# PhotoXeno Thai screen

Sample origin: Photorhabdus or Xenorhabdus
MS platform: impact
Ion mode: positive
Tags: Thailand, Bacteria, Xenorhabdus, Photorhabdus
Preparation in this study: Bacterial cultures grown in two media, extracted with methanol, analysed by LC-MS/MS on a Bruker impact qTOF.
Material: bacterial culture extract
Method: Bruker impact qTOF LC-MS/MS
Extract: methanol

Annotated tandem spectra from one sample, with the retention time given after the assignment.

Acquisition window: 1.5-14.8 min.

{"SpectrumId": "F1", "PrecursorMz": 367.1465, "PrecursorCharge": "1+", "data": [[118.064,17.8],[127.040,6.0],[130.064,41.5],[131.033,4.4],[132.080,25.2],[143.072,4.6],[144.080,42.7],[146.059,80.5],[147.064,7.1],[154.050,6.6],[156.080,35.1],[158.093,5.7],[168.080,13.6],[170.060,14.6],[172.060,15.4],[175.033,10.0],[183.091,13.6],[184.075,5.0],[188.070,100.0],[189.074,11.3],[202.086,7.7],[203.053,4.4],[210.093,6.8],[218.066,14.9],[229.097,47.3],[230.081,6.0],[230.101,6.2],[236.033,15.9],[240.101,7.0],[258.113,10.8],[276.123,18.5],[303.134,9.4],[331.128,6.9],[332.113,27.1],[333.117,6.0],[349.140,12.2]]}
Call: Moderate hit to 1-beta-D-Glucopyranosyl-L-tryptophan, C(c1cn(C2OC(CO)C(O)C(O)C2O)c2ccccc12)C(N)C(=O)O; C17H22N2O7 as [M+H]+. The formula is firmer than the structure. Class: Nucleosides, nucleotides, and analogues > Nucleoside and nucleotide analogues. Eluted at 1.72 min.
Peak assignments: 332.113 C17H18NO6+ (H2O + NH3 lost); 303.134 C16H19N2O4+ (CH2O2 + H2O lost); 276.123 C15H18NO4+ (C2H5NO3 lost); 258.113 C15H16NO3+ (C2H7NO4 lost); 240.101 C15H14NO2+ (C2H9NO5 lost); 230.081 C13H12NO3+ (C4H11NO4 lost); 229.097 C13H13N2O2+ (C4H10O5 lost); 218.066 C8H12NO6+ (C9H11NO lost); 202.086 C12H12NO2+ (C5H11NO5 lost); 188.070 C11H10NO2+ (C6H13NO5 lost); 184.075 C12H10NO+ (C5H13NO6 lost); 183.091 C12H11N2+ (C5H12O7 lost); 172.060 C7H10NO4+ (C10H13NO3 lost); 170.060 C11H8NO+ (C6H15NO6 lost); 168.080 C12H10N+ (C5H13NO7 lost); 156.080 C11H10N+; 154.050 C7H8NO3+; 146.059 C9H8NO+; 144.080 C10H10N+; 132.080 C9H10N+; 130.064 C9H8N+; 118.064 C8H8N+

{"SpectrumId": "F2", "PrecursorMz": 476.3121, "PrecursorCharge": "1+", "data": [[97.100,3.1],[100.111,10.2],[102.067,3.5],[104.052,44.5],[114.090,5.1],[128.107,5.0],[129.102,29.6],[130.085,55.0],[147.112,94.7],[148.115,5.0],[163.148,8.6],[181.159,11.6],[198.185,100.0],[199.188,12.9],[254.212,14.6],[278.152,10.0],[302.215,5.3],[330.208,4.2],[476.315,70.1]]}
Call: Likely formula C23H45N3O5S ([M+H]+, ion C23H46N3O5S+). (p = 0.99). Eluted at 7.59 min.
Peak assignments: 476.315 C23H46N3O5S+ precursor; 330.208 C17H32NO3S+ (C6H14N2O2 lost); 302.215 C16H32NO2S+ (C7H14N2O3 lost); 278.152 C11H24N3O3S+ (C12H22O2 lost); 254.212 C15H28NO2+; 198.185 C12H24NO+; 181.159 C12H21O+; 163.148 C12H19+; 147.112 C6H15N2O2+; 130.085 C6H12NO2+; 129.102 C6H13N2O+; 128.107 C7H14NO+; 114.090 C6H12NO+; 104.052 C4H10NS+; 100.111 C6H14N+
Ranked candidates for C23H45N3O5S [M+H]+: CCCCCCCCCC(O)CC(=O)NC(CCSC)C(=O)NC(CCCCN)C(=O)O (in silico) 0.21; none of these 0.79

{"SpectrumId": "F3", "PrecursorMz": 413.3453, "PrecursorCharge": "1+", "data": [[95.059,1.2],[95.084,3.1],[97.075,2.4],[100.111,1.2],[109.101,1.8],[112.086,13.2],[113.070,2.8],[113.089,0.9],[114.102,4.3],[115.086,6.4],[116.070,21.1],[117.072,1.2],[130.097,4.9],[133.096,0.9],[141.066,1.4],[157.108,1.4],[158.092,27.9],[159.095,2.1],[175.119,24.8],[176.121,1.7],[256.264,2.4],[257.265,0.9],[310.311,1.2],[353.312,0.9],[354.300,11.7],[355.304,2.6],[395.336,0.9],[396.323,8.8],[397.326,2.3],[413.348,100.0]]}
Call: C16:0 N-Acyl Arginine, C22H44N4O3, [M+H]+, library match (level 2). SMILES CCCCCCCCCCCCCCCC(=O)NC(CCCN=C(N)N)C(=O)O Chain isomers are possible. Eluted at 9.90 min.
Peak assignments: 413.348 C22H45N4O3+ precursor; 396.323 C22H42N3O3+ (NH3 lost); 395.336 C22H43N4O2+ (H2O lost); 354.300 C21H40NO3+ (CH5N3 lost); 353.312 C21H41N2O2+ (CH4N2O lost); 310.311 C20H40NO+ (C2H5N3O2 lost); 256.264 C16H34NO+ (C6H11N3O2 lost); 175.119 C6H15N4O2+; 158.092 C6H12N3O2+; 157.108 C6H13N4O+; 141.066 C6H9N2O2+; 133.096 C5H13N2O2+; 130.097 C5H12N3O+; 116.070 C5H10NO2+; 115.086 C5H11N2O+; 114.102 C5H12N3+; 113.070 C5H9N2O+; 112.086 C5H10N3+; 109.101 C8H13+; 97.075 C5H9N2+; 95.084 C7H11+; 95.059 C5H7N2+

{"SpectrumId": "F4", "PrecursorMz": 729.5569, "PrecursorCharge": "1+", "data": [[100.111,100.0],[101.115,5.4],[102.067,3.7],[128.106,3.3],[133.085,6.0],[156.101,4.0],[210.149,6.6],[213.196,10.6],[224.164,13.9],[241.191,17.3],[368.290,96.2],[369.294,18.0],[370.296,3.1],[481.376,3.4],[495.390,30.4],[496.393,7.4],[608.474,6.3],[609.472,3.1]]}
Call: Likely formula C41H72N6O5 ([M+H]+, ion C41H73N6O5+). Class: Carboxylic acids and derivatives. (p = 0.95). Eluted at 8.91 min.
Peak assignments: 241.191 C13H25N2O2+; 224.164 C13H22NO2+; 213.196 C12H25N2O+; 210.149 C12H20NO2+; 100.111 C6H14N+

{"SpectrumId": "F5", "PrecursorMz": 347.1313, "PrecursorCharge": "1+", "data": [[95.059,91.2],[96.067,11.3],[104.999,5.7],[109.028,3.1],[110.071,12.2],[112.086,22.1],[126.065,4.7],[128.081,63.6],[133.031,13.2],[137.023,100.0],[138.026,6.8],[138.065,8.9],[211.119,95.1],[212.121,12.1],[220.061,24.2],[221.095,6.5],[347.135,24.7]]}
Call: Likely formula C16H18N4O5 ([M+H]+, ion C16H19N4O5+). (p = 0.91). Eluted at 3.76 min.
Peak assignments: 347.135 C16H19N4O5+ precursor; 220.061 C11H10NO4+ (C5H9N3O lost); 211.119 C9H15N4O2+ (C7H4O3 lost); 138.065 C6H8N3O+; 137.023 C7H5O3+; 128.081 C5H10N3O+; 126.065 C5H8N3O+; 112.086 C5H10N3+; 110.071 C5H8N3+; 95.059 C5H7N2+
Ranked candidates for C16H18N4O5 [M+H]+: CC1OC(c2cccc(O)c2O)=NC1C(=O)N(O)CCc1c[nH]cn1 0.30; OPV, CC1ON(CCc2cnc[nH]2)C(=O)C1NC(=O)c1cccc(O)c1O 0.23; none of these 0.47

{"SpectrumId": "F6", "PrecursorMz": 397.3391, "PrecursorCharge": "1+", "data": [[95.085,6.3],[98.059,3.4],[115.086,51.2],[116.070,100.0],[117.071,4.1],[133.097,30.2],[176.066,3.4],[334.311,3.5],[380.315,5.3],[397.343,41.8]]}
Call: Likely formula C23H44N2O3 ([M+H]+, ion C23H45N2O3+). Class: Carboxylic acids and derivatives. (p = 1.00). Eluted at 10.31 min.
Peak assignments: 397.343 C23H45N2O3+ precursor; 380.315 C23H42NO3+ (NH3 lost); 133.097 C5H13N2O2+; 116.070 C5H10NO2+; 115.086 C5H11N2O+; 95.085 C7H11+

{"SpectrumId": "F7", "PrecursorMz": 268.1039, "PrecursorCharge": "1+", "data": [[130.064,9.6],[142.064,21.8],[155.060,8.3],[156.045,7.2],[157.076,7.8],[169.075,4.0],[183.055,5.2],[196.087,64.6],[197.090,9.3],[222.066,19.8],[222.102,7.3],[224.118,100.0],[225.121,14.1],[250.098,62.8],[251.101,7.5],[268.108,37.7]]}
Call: Likely formula C15H13N3O2 ([M+H]+, ion C15H14N3O2+). (p = 0.99). Eluted at 3.63 min.
Peak assignments: 268.108 C15H14N3O2+ precursor; 250.098 C15H12N3O+ (H2O lost); 224.118 C14H14N3+ (CO2 lost); 222.102 C14H12N3+ (CH2O2 lost); 222.066 C13H8N3O+ (C2H6O lost); 196.087 C12H10N3+ (C3H4O2 lost); 183.055 C11H7N2O+ (C4H7NO lost); 169.075 C11H9N2+ (C4H5NO2 lost); 157.076 C10H9N2+ (C5H5NO2 lost); 156.045 C10H6NO+ (C5H8N2O lost); 155.060 C10H7N2+ (C5H7NO2 lost); 142.064 C10H8N+ (C5H6N2O2 lost); 130.064 C9H8N+ (C6H6N2O2 lost)
Ranked candidates for C15H13N3O2 [M+H]+: O=C(O)c1c(-c2c[nH]c3ccccc23)nc2n1CCC2 (in silico) 0.13; none of these 0.87
